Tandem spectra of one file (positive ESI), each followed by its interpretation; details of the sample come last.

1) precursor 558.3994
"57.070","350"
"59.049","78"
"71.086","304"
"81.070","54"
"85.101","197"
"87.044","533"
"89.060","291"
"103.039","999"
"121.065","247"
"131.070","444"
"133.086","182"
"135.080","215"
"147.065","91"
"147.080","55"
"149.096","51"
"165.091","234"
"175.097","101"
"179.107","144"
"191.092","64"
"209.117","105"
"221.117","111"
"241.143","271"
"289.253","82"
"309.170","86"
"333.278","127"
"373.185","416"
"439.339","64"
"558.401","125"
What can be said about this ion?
Composition C30H56NO8+; not identified further. It comes off at 8.0 min.
Annotated peaks: 57.070 = C4H9+ | 59.049 = C3H7O+ | 71.086 = C5H11+ | 81.070 = C6H9+ | 85.101 = C6H13+ | 87.044 = C4H7O2+ | 103.039 = C4H7O3+ | 121.065 = C8H9O+ | 131.070 = C6H11O3+ | 135.080 = C9H11O+ | 147.065 = C6H11O4+ | 147.080 = C10H11O+ | 149.096 = C10H13O+ | 165.091 = C10H13O2+ | 175.097 = C8H15O4+ | 179.107 = C11H15O2+ | 191.092 = C8H15O5+ | 209.117 = C12H17O3+ | 221.117 = C13H17O3+ | 241.143 = C13H21O4+ | 289.253 = C20H33O+ | 333.278 = C22H37O2+ | 373.185 = C18H29O8+ | 558.401 = C30H56NO8+ precursor

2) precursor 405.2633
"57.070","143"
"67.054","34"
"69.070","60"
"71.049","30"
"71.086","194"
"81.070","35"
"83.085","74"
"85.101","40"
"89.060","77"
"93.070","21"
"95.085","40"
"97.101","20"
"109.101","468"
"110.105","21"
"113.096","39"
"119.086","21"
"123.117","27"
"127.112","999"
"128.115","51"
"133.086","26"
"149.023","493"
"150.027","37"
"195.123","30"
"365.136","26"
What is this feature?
Composition C24H37O5+; not identified further. Class: Benzene and substituted derivatives. It comes off at 7.9 min.
Annotated peaks: 57.070 = C4H9+ | 69.070 = C5H9+ | 71.086 = C5H11+ | 83.085 = C6H11+ | 95.085 = C7H11+ | 109.101 = C8H13+ | 127.112 = C8H15O+ | 149.023 = C8H5O3+

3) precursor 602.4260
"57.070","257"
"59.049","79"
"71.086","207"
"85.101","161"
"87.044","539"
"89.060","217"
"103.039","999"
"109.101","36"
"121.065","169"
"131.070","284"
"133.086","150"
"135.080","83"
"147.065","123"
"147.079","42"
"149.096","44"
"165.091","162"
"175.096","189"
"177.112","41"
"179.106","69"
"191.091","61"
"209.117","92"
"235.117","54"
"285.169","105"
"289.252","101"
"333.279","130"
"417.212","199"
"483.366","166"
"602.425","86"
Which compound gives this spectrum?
Likely formula C32H56O9 ([M+NH4]+, ion C32H60NO9+). It comes off at 7.9 min.
Annotated peaks: 57.070 = C4H9+ | 59.049 = C3H7O+ | 71.086 = C5H11+ | 85.101 = C6H13+ | 87.044 = C4H7O2+ | 103.039 = C4H7O3+ | 121.065 = C8H9O+ | 131.070 = C6H11O3+ | 135.080 = C9H11O+ | 147.065 = C6H11O4+ | 149.096 = C10H13O+ | 165.091 = C10H13O2+ | 175.096 = C8H15O4+ | 179.106 = C11H15O2+ | 191.091 = C8H15O5+ | 209.117 = C12H17O3+ | 235.117 = C10H19O6+ | 285.169 = C15H25O5+ | 289.252 = C20H33O+ | 333.279 = C22H37O2+ | 417.212 = C20H33O9+ | 483.366 = C28H51O6+ | 602.425 = C32H60NO9+ precursor
Candidates for C32H56O9 [M+NH4]+, with the chance of each: CCCCCCCCCCCCc1ccc(OCCOCCOCCOCCOCCOCCOCC(=O)O)cc1 (in silico), p=0.14 | none of these, p=0.86

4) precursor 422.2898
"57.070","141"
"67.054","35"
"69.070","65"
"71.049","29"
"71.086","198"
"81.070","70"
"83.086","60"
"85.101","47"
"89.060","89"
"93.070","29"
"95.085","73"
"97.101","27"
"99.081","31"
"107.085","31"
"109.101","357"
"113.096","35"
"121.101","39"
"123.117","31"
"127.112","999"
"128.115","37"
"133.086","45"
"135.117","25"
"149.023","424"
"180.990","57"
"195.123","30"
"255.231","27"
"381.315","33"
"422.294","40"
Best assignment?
Composition C24H40NO5+; not identified further. It comes off at 7.9 min.
Annotated peaks: 57.070 = C4H9+ | 69.070 = C5H9+ | 71.086 = C5H11+ | 81.070 = C6H9+ | 83.086 = C6H11+ | 85.101 = C6H13+ | 95.085 = C7H11+ | 109.101 = C8H13+ | 127.112 = C8H15O+ | 149.023 = C8H5O3+ | 422.294 = C24H40NO5+ precursor
Candidates for C24H36O5 [M+NH4]+, with the chance of each: CCCCC(CC)COC(=O)c1ccccc1C(=O)OCC(CC)CCC(C)=O (in silico), p=0.11 | none of these, p=0.89

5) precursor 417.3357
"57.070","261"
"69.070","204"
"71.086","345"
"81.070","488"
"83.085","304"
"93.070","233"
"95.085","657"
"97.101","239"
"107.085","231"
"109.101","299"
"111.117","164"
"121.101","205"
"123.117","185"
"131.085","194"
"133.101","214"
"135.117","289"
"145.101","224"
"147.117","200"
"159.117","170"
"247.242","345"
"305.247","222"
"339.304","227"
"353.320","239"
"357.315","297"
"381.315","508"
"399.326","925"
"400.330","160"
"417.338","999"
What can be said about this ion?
Composition C27H45O3+; not identified further. It comes off at 7.9 min.
Annotated peaks: 57.070 = C4H9+ | 69.070 = C5H9+ | 71.086 = C5H11+ | 81.070 = C6H9+ | 83.085 = C6H11+ | 93.070 = C7H9+ | 95.085 = C7H11+ | 97.101 = C7H13+ | 107.085 = C8H11+ | 109.101 = C8H13+ | 111.117 = C8H15+ | 121.101 = C9H13+ | 123.117 = C9H15+ | 131.085 = C10H11+ | 133.101 = C10H13+ | 135.117 = C10H15+ | 145.101 = C11H13+ | 147.117 = C11H15+ | 159.117 = C12H15+ | 247.242 = C18H31+ | 305.247 = C20H33O2+ | 339.304 = C25H39+ | 353.320 = C26H41+ | 357.315 = C25H41O+ | 381.315 = C27H41O+ | 399.326 = C27H43O2+ | 417.338 = C27H45O3+ precursor

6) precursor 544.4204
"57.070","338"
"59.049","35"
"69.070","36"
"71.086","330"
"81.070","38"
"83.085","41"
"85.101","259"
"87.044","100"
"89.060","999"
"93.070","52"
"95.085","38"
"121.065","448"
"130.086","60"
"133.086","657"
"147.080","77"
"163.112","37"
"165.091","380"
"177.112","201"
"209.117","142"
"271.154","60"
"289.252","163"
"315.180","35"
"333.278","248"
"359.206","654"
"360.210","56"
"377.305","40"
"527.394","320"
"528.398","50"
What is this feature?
Composition C30H58NO7+; not identified further. Class: Benzene and substituted derivatives. It comes off at 7.9 min.
Annotated peaks: 57.070 = C4H9+ | 71.086 = C5H11+ | 83.085 = C6H11+ | 85.101 = C6H13+ | 87.044 = C4H7O2+ | 93.070 = C7H9+ | 121.065 = C8H9O+ | 147.080 = C10H11O+ | 165.091 = C10H13O2+ | 209.117 = C12H17O3+ | 271.154 = C14H23O5+ | 289.252 = C20H33O+ | 359.206 = C18H31O7+ | 527.394 = C30H55O7+

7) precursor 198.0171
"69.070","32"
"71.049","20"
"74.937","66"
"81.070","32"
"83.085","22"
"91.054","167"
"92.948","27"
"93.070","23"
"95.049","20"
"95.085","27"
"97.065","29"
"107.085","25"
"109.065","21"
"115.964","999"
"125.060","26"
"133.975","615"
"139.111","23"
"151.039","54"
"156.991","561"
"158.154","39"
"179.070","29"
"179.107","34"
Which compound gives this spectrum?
No annotation. It comes off at 7.9 min.

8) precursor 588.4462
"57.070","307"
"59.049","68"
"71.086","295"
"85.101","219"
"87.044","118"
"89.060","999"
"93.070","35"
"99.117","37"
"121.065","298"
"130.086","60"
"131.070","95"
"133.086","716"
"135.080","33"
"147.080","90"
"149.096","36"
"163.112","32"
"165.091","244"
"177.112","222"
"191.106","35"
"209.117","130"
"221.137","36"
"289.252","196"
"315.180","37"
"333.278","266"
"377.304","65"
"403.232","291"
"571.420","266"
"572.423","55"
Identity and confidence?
Composition C32H62NO8+; not identified further. It comes off at 7.9 min.
Annotated peaks: 57.070 = C4H9+ | 59.049 = C3H7O+ | 71.086 = C5H11+ | 85.101 = C6H13+ | 87.044 = C4H7O2+ | 121.065 = C8H9O+ | 131.070 = C6H11O3+ | 147.080 = C10H11O+ | 165.091 = C10H13O2+ | 209.117 = C12H17O3+ | 289.252 = C20H33O+ | 403.232 = C20H35O8+ | 571.420 = C32H59O8+

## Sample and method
Source given for the study: built environment
Acquired on: Q Exactive
Method: C18 positive ESI Q Exactive Plus
Setting: teaching building
Extract: 50% ethanol
Surface location: stair_handrail
Material: metal surface swab
Title: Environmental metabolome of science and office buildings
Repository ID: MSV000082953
